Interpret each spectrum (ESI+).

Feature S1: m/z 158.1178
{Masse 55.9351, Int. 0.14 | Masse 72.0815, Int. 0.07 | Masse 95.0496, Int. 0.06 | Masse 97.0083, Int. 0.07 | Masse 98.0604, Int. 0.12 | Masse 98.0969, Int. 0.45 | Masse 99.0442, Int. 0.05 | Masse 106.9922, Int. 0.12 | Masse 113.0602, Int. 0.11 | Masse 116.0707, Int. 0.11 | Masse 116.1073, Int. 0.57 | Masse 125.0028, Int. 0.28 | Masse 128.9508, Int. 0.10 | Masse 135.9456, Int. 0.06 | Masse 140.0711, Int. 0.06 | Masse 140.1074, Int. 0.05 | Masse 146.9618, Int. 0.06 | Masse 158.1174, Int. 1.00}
Ion formula C8H16NO2+; adduct and structure open. Confidence 0.97. tR 71 s.

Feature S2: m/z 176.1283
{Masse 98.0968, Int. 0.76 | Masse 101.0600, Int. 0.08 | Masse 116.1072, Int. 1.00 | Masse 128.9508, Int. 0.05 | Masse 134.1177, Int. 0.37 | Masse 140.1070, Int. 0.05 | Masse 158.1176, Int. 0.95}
Likely formula C8H17NO3 ([M+H]+, ion C8H18NO3+). Confidence 0.99. tR 72 s.
Chance of each structure for C8H17NO3 [M+H]+: 0.12 N,N-bis(2-hydroxypropyl)acetamide, CC(=O)N(CC(C)O)CC(C)O | 0.88 something else

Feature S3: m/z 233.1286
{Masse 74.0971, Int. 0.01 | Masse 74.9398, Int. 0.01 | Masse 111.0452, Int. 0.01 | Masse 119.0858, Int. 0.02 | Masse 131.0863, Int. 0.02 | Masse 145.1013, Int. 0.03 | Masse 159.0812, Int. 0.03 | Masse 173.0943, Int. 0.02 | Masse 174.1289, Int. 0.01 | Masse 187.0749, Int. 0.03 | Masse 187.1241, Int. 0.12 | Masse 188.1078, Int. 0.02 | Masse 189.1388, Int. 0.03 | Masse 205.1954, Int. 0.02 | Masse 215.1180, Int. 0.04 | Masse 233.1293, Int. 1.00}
Ion formula C13H17N2O2+; adduct and structure open. Confidence 1.00. tR 87 s.

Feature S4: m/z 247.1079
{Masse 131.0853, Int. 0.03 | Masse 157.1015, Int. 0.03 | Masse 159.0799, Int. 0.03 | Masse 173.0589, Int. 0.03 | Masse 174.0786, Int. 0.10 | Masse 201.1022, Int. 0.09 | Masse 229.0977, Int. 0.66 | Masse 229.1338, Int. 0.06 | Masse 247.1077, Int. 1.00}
Likely formula C13H14N2O3 ([M+H]+, ion C13H15N2O3+). Confidence 0.90. tR 89 s.

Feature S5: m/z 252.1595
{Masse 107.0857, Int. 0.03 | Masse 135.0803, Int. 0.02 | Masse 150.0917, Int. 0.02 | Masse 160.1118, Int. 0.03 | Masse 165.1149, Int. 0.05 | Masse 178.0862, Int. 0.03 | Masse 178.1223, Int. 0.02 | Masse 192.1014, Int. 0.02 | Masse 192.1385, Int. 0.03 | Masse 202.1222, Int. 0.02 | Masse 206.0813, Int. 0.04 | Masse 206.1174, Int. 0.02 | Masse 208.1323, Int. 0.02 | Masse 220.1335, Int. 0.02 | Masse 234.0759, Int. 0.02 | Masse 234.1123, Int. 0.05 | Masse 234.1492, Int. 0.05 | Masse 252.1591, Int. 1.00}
Ion formula C14H22NO3+; adduct and structure open. Confidence 0.99. tR 100 s.

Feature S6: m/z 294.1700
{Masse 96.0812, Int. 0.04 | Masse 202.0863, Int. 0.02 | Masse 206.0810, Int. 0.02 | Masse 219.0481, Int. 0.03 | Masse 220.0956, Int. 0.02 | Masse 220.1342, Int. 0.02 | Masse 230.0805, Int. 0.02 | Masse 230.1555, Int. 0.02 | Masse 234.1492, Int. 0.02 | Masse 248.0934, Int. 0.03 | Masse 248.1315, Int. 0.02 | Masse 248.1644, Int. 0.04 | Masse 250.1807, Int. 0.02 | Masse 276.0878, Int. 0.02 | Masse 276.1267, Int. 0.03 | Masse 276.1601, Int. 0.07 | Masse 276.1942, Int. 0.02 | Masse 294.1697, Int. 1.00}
Ion formula C16H24NO4+; adduct and structure open. Confidence 0.95. tR 103 s.

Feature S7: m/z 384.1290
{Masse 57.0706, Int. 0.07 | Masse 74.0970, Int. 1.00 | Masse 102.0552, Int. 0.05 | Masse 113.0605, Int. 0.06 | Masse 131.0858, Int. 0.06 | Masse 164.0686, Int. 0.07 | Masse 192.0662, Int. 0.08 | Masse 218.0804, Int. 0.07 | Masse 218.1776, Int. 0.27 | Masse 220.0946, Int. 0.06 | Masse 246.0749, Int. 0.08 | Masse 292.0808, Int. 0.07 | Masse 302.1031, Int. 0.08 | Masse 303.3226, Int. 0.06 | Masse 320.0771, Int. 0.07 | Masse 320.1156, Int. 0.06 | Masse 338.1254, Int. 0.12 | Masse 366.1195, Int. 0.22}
Best ion formula, uncertain: C17H22NO9+. Confidence 0.81. tR 107 s.

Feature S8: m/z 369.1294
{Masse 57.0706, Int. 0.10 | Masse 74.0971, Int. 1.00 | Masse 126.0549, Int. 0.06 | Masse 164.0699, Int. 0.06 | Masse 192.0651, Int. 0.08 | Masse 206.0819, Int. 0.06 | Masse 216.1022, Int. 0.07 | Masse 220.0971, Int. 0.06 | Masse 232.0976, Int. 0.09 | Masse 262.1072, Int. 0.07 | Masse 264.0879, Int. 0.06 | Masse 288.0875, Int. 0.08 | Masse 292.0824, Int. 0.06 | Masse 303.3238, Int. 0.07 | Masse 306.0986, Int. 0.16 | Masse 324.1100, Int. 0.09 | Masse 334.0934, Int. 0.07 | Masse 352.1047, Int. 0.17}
Level 4: C16H20N2O8 | [M+H]+. tR 109 s.

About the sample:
Source given for the study: environmental samples
Acquired on: Q Exactive HF
Preparation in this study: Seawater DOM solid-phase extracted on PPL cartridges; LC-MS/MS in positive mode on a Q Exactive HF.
Setting: incubation experiment E3
Extract: PPL solid-phase extraction
Material: seawater dissolved organic matter
Method: LC-MS/MS positive mode, Q Exactive HF
Dataset: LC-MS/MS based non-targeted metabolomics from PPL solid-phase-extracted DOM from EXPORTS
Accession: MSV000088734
